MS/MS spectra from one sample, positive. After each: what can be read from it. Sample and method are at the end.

MsmsSpectrum(spectrum=1, precursor=431.3152, chargeState="1+", moz=[85.0649,107.0856,109.1012,113.0597,121.1012,133.1011,147.1167,157.1012,159.1169,175.1117,253.1949,254.1983,271.2053,272.2088,355.2634,413.3050,414.3083,431.3157], intensity=[863,600,681,645,1136,544,898,1543,899,587,4905,1028,10000,2087,866,2693,899,989], ann=["","C8H11+","C8H13+","","","C10H13+","C11H15+","C12H13+","C12H15+","C12H15O+","C19H25+ (C8H18O4 lost)","","C19H27O+ (C8H16O3 lost)","","","","","C27H43O4+ (precursor)"])
Assignment: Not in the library, but it fragments like diosgenin (CC1CCC2(OC1)OC1CC3C4CC=C5CC(O)CCC5(C)C4CCC3(C)C1C2C) offset by +15.9949 = +O. Formula C27H42O4, [M+H]+. Suggests an extra oxygen (hydroxylated or oxidized form). The formula is firmer than the structure. RT = 5.3 min

MsmsSpectrum(spectrum=2, precursor=419.2416, chargeState="1+", moz=[69.0703,81.0701,83.0856,93.0699,95.0856,107.0856,109.1012,119.0856,121.1011,123.1171,133.1012,135.1168,151.1118,195.1015,197.0809,198.0840,231.1025,237.1121], intensity=[797,1469,546,617,1956,1013,1306,533,724,1053,540,728,642,526,10000,1016,906,852], ann=["C5H9+","C6H9+","C6H11+","C7H9+","C7H11+","C8H11+","C8H13+","C9H11+","","C9H15+","C10H13+","C10H15+","C10H15O+","C11H15O3+","C10H13O4+","","C14H15O3+ (C10H20O3 lost)","C13H17O4+ (C11H18O2 lost)"])
Assignment: Ion formula C24H35O6+; adduct and structure open. Class: Prenol lipids. Confidence 1.00. RT = 5.3 min

MsmsSpectrum(spectrum=3, precursor=524.4411, chargeState="1+", moz=[67.0547,69.0703,71.0860,81.0701,93.0699,95.0856,107.0856,109.1013,121.1010,123.1169,133.1011,137.1327,165.0912,166.0942,184.0730,205.1222,425.3413,443.3526], intensity=[1035,1384,990,2460,883,2280,803,1627,1008,1282,779,939,10000,1247,878,1599,1555,844], ann=["C5H7+","C5H9+","C5H11+","C6H9+","C7H9+","C7H11+","C8H11+","C8H13+","","C9H15+","C10H13+","C10H17+","C10H13O2+","","","C13H17O2+","",""])
Assignment: Level 4: C30H58N3O4+. RT = 5.3 min

MsmsSpectrum(spectrum=4, precursor=455.3500, chargeState="1+", moz=[57.0704,69.0702,71.0859,81.0701,85.1013,89.0598,95.0856,98.9842,107.0856,109.1013,121.1012,133.0860,133.1009,135.1168,155.0105,177.1124,283.1751,437.3455], intensity=[2625,1115,2246,1315,1748,10000,3298,1074,1433,1707,1427,5605,1118,1313,3018,1573,1984,1412], ann=["C4H9+","C5H9+","C5H11+","C6H9+","C6H13+","","C7H11+","","C8H11+","C8H13+","","","C10H13+","C10H15+","","","",""])
Assignment: Ion formula C30H47O3+; adduct and structure open. Class: Prenol lipids. Confidence 0.98. RT = 5.3 min

MsmsSpectrum(spectrum=5, precursor=379.2840, chargeState="1+", moz=[57.0704,69.0702,71.0858,81.0702,95.0856,111.0439,123.0441,124.0474,137.0597,149.0597,163.0755,333.2798,361.2740,362.2772,379.2838], intensity=[503,305,386,617,695,420,10000,623,361,479,417,352,5371,1377,1038], ann=["C4H9+","","","C6H9+","C7H11+","C6H7O2+","C7H7O2+","","","C9H9O2+","C10H11O2+","","C23H37O3+ (H2O lost)","","C23H39O4+ (precursor)"])
Assignment: Ion formula C23H39O4+; adduct and structure open. Confidence 1.00. RT = 5.4 min

MsmsSpectrum(spectrum=6, precursor=352.3206, chargeState="1+", moz=[57.0704,69.0701,71.0859,81.0701,83.0856,95.0856,97.1012,109.1015,128.1069,135.1163,138.0912,306.3156,307.3170,324.3261,334.3099,335.2954,335.3131,352.3210], intensity=[369,352,207,479,302,488,194,338,266,208,450,505,195,427,2634,339,397,10000], ann=["C4H9+","C5H9+","C5H11+","C6H9+","C6H11+","C7H11+","C7H13+","C8H13+","C7H14NO+","C10H15+","C8H12NO+","C21H40N+ (CH2O2 lost)","","C21H42NO+ (CO lost)","C22H40NO+ (H2O lost)","C22H39O2+ (NH3 lost)","","C22H42NO2+ (precursor)"])
Assignment: Ion formula C22H42NO2+; adduct and structure open. Confidence 0.98. RT = 5.6 min

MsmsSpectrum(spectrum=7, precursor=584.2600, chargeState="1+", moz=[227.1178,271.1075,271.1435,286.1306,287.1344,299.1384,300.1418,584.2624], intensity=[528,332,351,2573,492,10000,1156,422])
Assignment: Unassigned. RT = 5.9 min

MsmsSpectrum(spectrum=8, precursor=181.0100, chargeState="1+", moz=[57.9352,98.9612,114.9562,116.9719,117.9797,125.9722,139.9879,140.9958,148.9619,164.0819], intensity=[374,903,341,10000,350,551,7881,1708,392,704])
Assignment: No confident match or formula. RT = 6.4 min

MsmsSpectrum(spectrum=9, precursor=565.5700, chargeState="1+", moz=[57.0340,59.0496,87.0443,115.0754,117.0912,175.1323,281.2962,282.2784,283.2814,299.3046,300.3091,309.3262,310.3093,311.3148,327.3360,565.5664], intensity=[387,3882,558,326,1077,333,2908,10000,1630,2407,341,3062,9302,1584,2329,958], ann=["","C3H7O+","C4H7O2+","","C6H13O2+","","C18H37N2+","C18H36NO+","","C18H39N2O+","","C20H41N2+","C20H40NO+","","C20H43N2O+","C36H73N2O2+ (precursor)"])
Assignment: Likely formula C36H72N2O2 ([M+H]+, ion C36H73N2O2+). Class: Fatty Acyls. Confidence 1.00. RT = 6.7 min.
Candidates for C36H72N2O2 [M+H]+, with the chance of each: N-[2-(hexadecanoylamino)ethyl]octadecanamide, CCCCCCCCCCCCCCCCCC(=O)NCCNC(=O)CCCCCCCCCCCCCCC (0.56); not listed (0.44)

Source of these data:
Source: Mus musculus
Acquired on: Q Exactive
Preparation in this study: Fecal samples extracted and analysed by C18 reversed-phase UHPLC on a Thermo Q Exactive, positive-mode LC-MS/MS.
Strain: C57BL/6N
Material: feces
Time: day 2 of sleep disruption
Treatment: control (no sleep disruption)
Method: C18 RP UHPLC, Q Exactive, positive mode
Medium: regular chow diet
Latitude and longitude as deposited: 42.06 N, 87.67 W
Title: ONR MouseStudy
Tags: Sleep Disruption
